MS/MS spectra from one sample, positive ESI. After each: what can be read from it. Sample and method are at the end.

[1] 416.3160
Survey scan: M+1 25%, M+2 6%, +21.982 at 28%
(67.0543,316) C5H7+ / (76.0393,999) C2H6NO2+ / (81.0701,466) C6H9+ / (91.0544,549) C7H7+ / (93.0700,377) C7H9+ / (95.0856,393) C7H11+ / (107.0856,291) C8H11+ / (323.2737,638) C24H35+ / (341.2822,544) / (357.2794,727)
Which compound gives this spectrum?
C26H43NO4, seen as [M+H-H2O]+. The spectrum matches Glycolithocholic acid, CC(CCC(=O)NCC(=O)O)C1CCC2C3CCC4CC(O)CCC4(C)C3CCC12C (MSI level 2). Belongs to Lipids and lipid-like molecules > Steroids and steroid derivatives. Elutes at 862 s. Collision energy 32.

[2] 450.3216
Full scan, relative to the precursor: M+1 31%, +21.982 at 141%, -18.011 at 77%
(76.0391,112) C2H6NO2+ / (135.1173,70) C10H15+ / (147.1168,60) C11H15+ / (158.0817,88) C7H12NO3+ / (201.1650,60) C15H21+ / (211.1478,61) C16H19+ / (215.1799,132) C16H23+ / (321.2576,178) C24H33+ / (339.2680,297) C24H35O+ / (414.3002,999) C26H40NO3+
What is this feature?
Glycoursodeoxycholic acid, CC(CCC(=O)NCC(=O)O)C1CCC2C3C(O)CC4CC(O)CCC4(C)C3CCC12C or a close isomer (C26H43NO5, [M+H]+). Class: Steroids and steroid derivatives. Estimated probability 0.98. Elutes at 859 s. Collision energy 32.
Candidates for C26H43NO5 [M+H]+, with the chance of each: glycodeoxycholic acid, CC(CCC(=O)NCC(=O)O)C1CCC2C3CCC4CC(O)CCC4(C)C3CC(O)C12C, p=30%; Glycoursodeoxycholic acid, CC(CCC(=O)NCC(=O)O)C1CCC2C3C(O)CC4CC(O)CCC4(C)C3CCC12C, p=11%; something else, p=59%

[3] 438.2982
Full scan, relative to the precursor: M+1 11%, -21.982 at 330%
(88.1064,6) / (91.0543,25) C7H7+ / (98.0211,13) C2H5NNaO2+ / (111.1183,7) / (253.9123,6) / (281.0624,6) / (438.2987,999) C26H41NNaO3+ (precursor)
Identity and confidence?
Ion formula C26H41NNaO3+; adduct and structure open. Another ion of the same compound would help confirm this. Estimated probability 0.98. Elutes at 859 s. Collision energy 32.

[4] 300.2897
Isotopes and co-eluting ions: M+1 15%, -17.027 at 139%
(57.0702,69) C4H9+ / (62.0603,863) C2H8NO+ / (71.0856,69) C5H11+ / (85.1016,56) C6H13+ / (141.0915,137) C8H13O2+ / (211.1329,89) / (245.0787,50) / (255.8595,64) / (283.2632,999) C18H35O2+ / (300.2914,333) C18H38NO2+ (precursor)
Which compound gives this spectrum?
[M+H]+ of NAE 16:0, C18H37NO2 (rule-based lipid annotation). The spectrum gives chain length, not branching or attachment site. Elutes at 862 s. Collision energy 32.

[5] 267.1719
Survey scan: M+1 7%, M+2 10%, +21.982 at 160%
(98.9842,999) H4O4P+ / (155.0471,129) C4H12O4P+ / (211.1096,41) C8H20O4P+
What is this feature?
Best structure, with high confidence: Tributyl phosphate, CCCCOP(=O)(OCCCC)OCCCC (C12H27O4P, [M+H]+). Class: Organic phosphoric acids and derivatives. Estimated probability 0.91. Elutes at 860 s. Collision energy 32.
Candidates for C12H27O4P [M+H]+, with the chance of each: Tributyl phosphate, CCCCOP(=O)(OCCCC)OCCCC, p=91%; something else, p=9%

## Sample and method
Organism or sample type: Homo sapiens
MS platform: Thermo Q Exactive HF-X Orbitrap
Sample metadata: run type: standard; material: NIST SRM 1950 blood plasma; chromatography: Reversed phase; Acquity UPLC HSS T3 C18 (100 x 2.1mm, 1.8um)
Project: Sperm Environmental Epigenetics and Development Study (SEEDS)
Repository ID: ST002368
